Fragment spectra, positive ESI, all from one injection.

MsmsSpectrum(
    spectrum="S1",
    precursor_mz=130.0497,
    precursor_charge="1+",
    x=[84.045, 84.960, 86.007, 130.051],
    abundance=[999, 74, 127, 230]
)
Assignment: Composition C5H8NO3+; not identified further. Class: Carboxylic acids and derivatives. (p = 0.99). Retention 24.4 min. Collision energy 30.
Candidates, with the chance of each: glutamic acid, NC(CCC(=O)O)C(=O)O as [M+H-H2O]+, p=0.30; Pyroglutamic acid, O=C1CCC(C(=O)O)N1 as [M+H]+, p=0.18; 4-hydroxy-2,3-dihydro-1H-pyrrole-2-carboxylic acid, O=C(O)C1CC(O)=CN1 as [M+H]+, p=0.06; 1-formylazetidine-2-carboxylic acid, O=CN1CCC1C(=O)O as [M+H]+, p=0.03; not listed, p=0.43

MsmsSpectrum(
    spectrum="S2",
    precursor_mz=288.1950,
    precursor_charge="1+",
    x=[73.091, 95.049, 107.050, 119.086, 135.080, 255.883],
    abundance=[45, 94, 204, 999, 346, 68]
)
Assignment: Fragment formulas: 135.080 C9H11O+, 119.086 C9H11+, 107.050 C7H7O+. Ion C18H26NO2+, likely [M+NH4]+ of C18H22O2; structure open. Class: Benzene and substituted derivatives. (p = 0.98). Retention 24.5 min. Collision energy 30.
Candidates for C18H22O2 [M+NH4]+, with the chance of each: Dicumyl peroxide, CC(C)(OOC(C)(C)c1ccccc1)c1ccccc1, p=0.10; not listed, p=0.90

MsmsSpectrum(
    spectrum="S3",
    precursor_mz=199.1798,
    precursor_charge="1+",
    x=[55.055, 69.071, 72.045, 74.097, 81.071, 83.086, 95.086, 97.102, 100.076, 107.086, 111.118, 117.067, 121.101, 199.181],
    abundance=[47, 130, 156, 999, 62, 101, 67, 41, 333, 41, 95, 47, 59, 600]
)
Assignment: Main product ions: 100.076 C5H10NO+, 74.097 C4H12N+, 72.045 C3H6NO+. Ion C11H23N2O+, likely [M+H]+ of C11H22N2O; structure open. Class: Organic carbonic acids and derivatives. (p = 0.96). Retention 24.7 min. Collision energy 30.
Candidates for C11H22N2O [M+H]+, with the chance of each: 3-cyclohexyl-1,1-diethylurea, CCN(CC)C(=O)NC1CCCCC1, p=0.26; not listed, p=0.74

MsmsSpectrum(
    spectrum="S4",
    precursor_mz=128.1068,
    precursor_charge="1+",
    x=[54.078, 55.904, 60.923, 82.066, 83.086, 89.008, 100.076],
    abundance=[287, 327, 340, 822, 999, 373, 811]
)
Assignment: Assigned ions: 100.076 C5H10NO+, 83.086 C6H11+, 82.066 C5H8N+. Composition C7H14NO+; not identified further. (p = 1.00). Retention 24.9 min. Collision energy 30.
Candidates for C7H13NO [M+H]+, with the chance of each: Cyclohexanecarboxamide, NC(=O)C1CCCCC1, p=0.08; N-Cyclohexylformamide, O=CNC1CCCCC1, p=0.08; not listed, p=0.84

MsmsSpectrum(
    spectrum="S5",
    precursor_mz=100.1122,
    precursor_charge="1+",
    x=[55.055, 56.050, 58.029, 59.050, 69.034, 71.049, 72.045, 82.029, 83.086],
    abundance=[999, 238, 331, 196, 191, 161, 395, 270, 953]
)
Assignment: Main product ions: 83.086 C6H11+, 56.050 C3H6N+, 55.055 C4H7+. Ion C6H14N+, likely [M+H]+ of C6H13N; structure open. (p = 0.96). Retention 24.6 min. Collision energy 30.
Candidates for C6H13N [M+H]+, with the chance of each: Cyclohexylamine, NC1CCCCC1, p=0.43; not listed, p=0.57

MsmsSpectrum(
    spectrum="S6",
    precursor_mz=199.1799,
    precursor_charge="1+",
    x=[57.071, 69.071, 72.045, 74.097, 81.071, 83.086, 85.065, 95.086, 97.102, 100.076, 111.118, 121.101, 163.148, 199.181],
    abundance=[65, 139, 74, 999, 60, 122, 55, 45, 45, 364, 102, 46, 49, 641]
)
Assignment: Assigned ions: 100.076 C5H10NO+, 74.097 C4H12N+. Ion C11H23N2O+, likely [M+H]+ of C11H22N2O; structure open. Class: Organic carbonic acids and derivatives. (p = 0.96). Retention 24.9 min. Collision energy 30.
Candidates for C11H22N2O [M+H]+, with the chance of each: 3-cyclohexyl-1,1-diethylurea, CCN(CC)C(=O)NC1CCCCC1, p=0.27; not listed, p=0.73

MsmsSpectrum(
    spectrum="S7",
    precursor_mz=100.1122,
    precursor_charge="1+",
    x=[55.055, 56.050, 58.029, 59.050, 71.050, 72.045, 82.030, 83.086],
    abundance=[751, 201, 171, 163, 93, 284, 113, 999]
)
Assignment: Peaks explained: 83.086 C6H11+, 55.055 C4H7+. Ion C6H14N+, likely [M+H]+ of C6H13N; structure open. (p = 0.96). Retention 24.8 min. Collision energy 30.
Candidates for C6H13N [M+H]+, with the chance of each: Cyclohexylamine, NC1CCCCC1, p=0.43; not listed, p=0.57

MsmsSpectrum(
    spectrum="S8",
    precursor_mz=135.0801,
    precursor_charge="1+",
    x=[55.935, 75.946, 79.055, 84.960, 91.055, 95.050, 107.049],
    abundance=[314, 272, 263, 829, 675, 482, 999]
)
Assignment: Fragments: 107.049 C7H7O+, 91.055 C7H7+. Composition C9H11O+; not identified further. (p = 1.00). Retention 24.5 min. Collision energy 30.

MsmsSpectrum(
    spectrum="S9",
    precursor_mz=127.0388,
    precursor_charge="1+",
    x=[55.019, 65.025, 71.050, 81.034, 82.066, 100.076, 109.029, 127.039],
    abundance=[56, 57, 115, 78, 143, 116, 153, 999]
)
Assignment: Main product ions: 109.029 C6H5O2+, 81.034 C5H5O+, 71.050 C4H7O+, 55.019 C3H3O+. Composition C6H7O3+; not identified further. Class: Pyrans. (p = 1.00). Retention 24.5 min. Collision energy 30.

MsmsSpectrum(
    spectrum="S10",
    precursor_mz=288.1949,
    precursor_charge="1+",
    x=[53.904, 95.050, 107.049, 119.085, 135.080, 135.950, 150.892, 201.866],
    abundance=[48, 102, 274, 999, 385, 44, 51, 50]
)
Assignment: Fragments: 135.080 C9H11O+, 119.085 C9H11+. Ion C18H26NO2+, likely [M+NH4]+ of C18H22O2; structure open. Class: Benzene and substituted derivatives. (p = 0.97). Retention 24.8 min. Collision energy 30.
Candidates for C18H22O2 [M+NH4]+, with the chance of each: Dicumyl peroxide, CC(C)(OOC(C)(C)c1ccccc1)c1ccccc1, p=0.10; not listed, p=0.90

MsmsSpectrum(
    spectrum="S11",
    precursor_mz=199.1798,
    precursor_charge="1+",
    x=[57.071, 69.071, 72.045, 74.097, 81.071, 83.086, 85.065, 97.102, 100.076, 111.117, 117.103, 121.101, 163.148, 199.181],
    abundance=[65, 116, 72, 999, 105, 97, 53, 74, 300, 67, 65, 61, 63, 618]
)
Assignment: Fragment formulas: 100.076 C5H10NO+, 74.097 C4H12N+, 69.071 C5H9+. Ion C11H23N2O+, likely [M+H]+ of C11H22N2O; structure open. Class: Organic carbonic acids and derivatives. (p = 0.93). Retention 24.5 min. Collision energy 30.
Candidates for C11H22N2O [M+H]+, with the chance of each: 3-cyclohexyl-1,1-diethylurea, CCN(CC)C(=O)NC1CCCCC1, p=0.27; not listed, p=0.73

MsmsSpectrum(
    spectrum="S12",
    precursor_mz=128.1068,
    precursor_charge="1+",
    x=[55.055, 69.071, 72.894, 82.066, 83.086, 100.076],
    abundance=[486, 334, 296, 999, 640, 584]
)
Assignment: Fragments: 100.076 C5H10NO+, 83.086 C6H11+, 82.066 C5H8N+. Composition C7H14NO+; not identified further. (p = 1.00). Retention 24.5 min. Collision energy 30.
Candidates for C7H13NO [M+H]+, with the chance of each: N-Cyclohexylformamide, O=CNC1CCCCC1, p=0.21; not listed, p=0.79

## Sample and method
Organism: Homo sapiens
Acquired on: Agilent 6545 QTOF
Preparation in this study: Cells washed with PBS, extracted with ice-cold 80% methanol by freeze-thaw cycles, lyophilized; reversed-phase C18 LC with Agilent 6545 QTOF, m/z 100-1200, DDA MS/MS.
Material: breast cancer cells
Genotype: control (empty vector)
Extract: 80% methanol
Strain: MDA-MB-231
Run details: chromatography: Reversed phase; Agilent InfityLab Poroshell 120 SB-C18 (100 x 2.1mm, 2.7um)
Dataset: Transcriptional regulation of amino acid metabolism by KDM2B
